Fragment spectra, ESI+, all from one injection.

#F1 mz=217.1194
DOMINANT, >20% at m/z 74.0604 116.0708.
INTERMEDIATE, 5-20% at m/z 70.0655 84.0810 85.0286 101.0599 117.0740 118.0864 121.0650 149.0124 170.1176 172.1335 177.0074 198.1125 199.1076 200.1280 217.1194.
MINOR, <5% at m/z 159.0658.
C9H17N2O4+; most likely C9H16N2O4 as [M+H]+. No structure assigned. tR 0.4 min.
Peaks:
- 70.0655 = C4H8N+
- 74.0604 = C3H8NO+
- 84.0810 = C5H10N+
- 85.0286 = C4H5O2+
- 101.0599 = C5H9O2+
- 116.0708 = C5H10NO2+
- 118.0864 = C5H12NO2+ (C4H5NO2 lost)
- 121.0650 = C8H9O+ (CH8N2O3 lost)
- 159.0658 = C7H11O4+ (C2H6N2 lost)
- 199.1076 = C9H15N2O3+ (H2O lost)
- 217.1194 = C9H17N2O4+ precursor

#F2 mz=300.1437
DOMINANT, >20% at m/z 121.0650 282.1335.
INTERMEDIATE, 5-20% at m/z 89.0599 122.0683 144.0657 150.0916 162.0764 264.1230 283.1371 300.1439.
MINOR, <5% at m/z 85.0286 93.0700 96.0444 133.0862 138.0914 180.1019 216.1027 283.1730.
C14H22NO6+; most likely C14H21NO6 as [M+H]+. No structure assigned. tR 0.4 min.
Peaks:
- 89.0599 = C4H9O2+
- 121.0650 = C8H9O+
- 144.0657 = C6H10NO3+
- 150.0916 = C9H12NO+
- 162.0764 = C6H12NO4+
- 264.1230 = C14H18NO4+ (2 H2O lost)
- 282.1335 = C14H20NO5+ (H2O lost)
- 300.1439 = C14H22NO6+ precursor
Chance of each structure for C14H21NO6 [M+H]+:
- Oc1ccc(CCNCC2(O)OCC(O)C(O)C2O)cc1 (in silico): 0.06
- OCC1OC(O)(CNCCc2ccc(O)cc2)C(O)C1O (in silico): 0.05
- none of these: 0.89

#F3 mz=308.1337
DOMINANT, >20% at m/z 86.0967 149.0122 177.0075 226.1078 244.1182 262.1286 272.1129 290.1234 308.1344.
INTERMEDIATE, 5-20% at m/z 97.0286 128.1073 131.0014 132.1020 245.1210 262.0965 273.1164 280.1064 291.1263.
C12H22NO8+; most likely C12H21NO8 as [M+H]+. No structure assigned. Class: Carboxylic acids and derivatives. tR 0.4 min.
Peaks:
- 86.0967 = C5H12N+
- 97.0286 = C5H5O2+
- 128.1073 = C7H14NO+
- 132.1020 = C6H14NO2+
- 226.1078 = C11H16NO4+ (CH6O4 lost)
- 244.1182 = C11H18NO5+ (CH2O2 + H2O lost)
- 262.1286 = C11H20NO6+ (CH2O2 lost)
- 272.1129 = C12H18NO6+ (2 H2O lost)
- 290.1234 = C12H20NO7+ (H2O lost)
- 308.1344 = C12H22NO8+ precursor
Chance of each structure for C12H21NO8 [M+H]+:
- CC(C)CC(NC(=O)C1OC(O)C(O)C(O)C1O)C(=O)O (in silico): 0.10
- none of these: 0.90

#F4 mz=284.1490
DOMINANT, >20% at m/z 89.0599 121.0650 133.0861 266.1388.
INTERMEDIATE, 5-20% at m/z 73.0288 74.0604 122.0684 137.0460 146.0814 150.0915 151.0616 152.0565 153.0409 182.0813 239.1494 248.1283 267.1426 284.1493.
C14H22NO5+; most likely C14H21NO5 as [M+H]+. No structure assigned. tR 0.5 min.
Peaks:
- 73.0288 = C3H5O2+
- 74.0604 = C3H8NO+
- 89.0599 = C4H9O2+
- 121.0650 = C8H9O+
- 133.0861 = C6H13O3+
- 146.0814 = C6H12NO3+
- 150.0915 = C9H12NO+
- 152.0565 = C4H10NO5+
- 182.0813 = C9H12NO3+
- 248.1283 = C14H18NO3+ (2 H2O lost)
- 266.1388 = C14H20NO4+ (H2O lost)
- 284.1493 = C14H22NO5+ precursor

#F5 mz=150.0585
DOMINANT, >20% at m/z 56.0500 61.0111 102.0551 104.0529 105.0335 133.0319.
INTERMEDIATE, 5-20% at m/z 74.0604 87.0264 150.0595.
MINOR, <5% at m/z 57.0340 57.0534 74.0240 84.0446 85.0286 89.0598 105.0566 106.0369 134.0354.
[M+H]+ of Methionine (C5H11NO2S); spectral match. CSCCC(N)C(=O)O. tR 0.4 min.
Peaks:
- 56.0500 = C3H6N+ (C2H6O2S lost)
- 61.0111 = C2H5S+ (C3H7NO2 lost)
- 74.0240 = C2H4NO2+ (C3H8S lost)
- 74.0604 = C3H8NO+ (C2H4OS lost)
- 84.0446 = C4H6NO+ (CH6OS lost)
- 85.0286 = C4H5O2+ (CH7NS lost)
- 87.0264 = C4H7S+ (CH5NO2 lost)
- 102.0551 = C4H8NO2+ (CH4S lost)
- 104.0529 = C4H10NS+ (CH2O2 lost)
- 133.0319 = C5H9O2S+ (NH3 lost)
- 150.0595 = C5H12NO2S+ precursor

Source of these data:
Species: Homo sapiens
MS platform: Q Exactive
Time: day 6
Extract: ethanol-water (9:1)
Material: feces
Method: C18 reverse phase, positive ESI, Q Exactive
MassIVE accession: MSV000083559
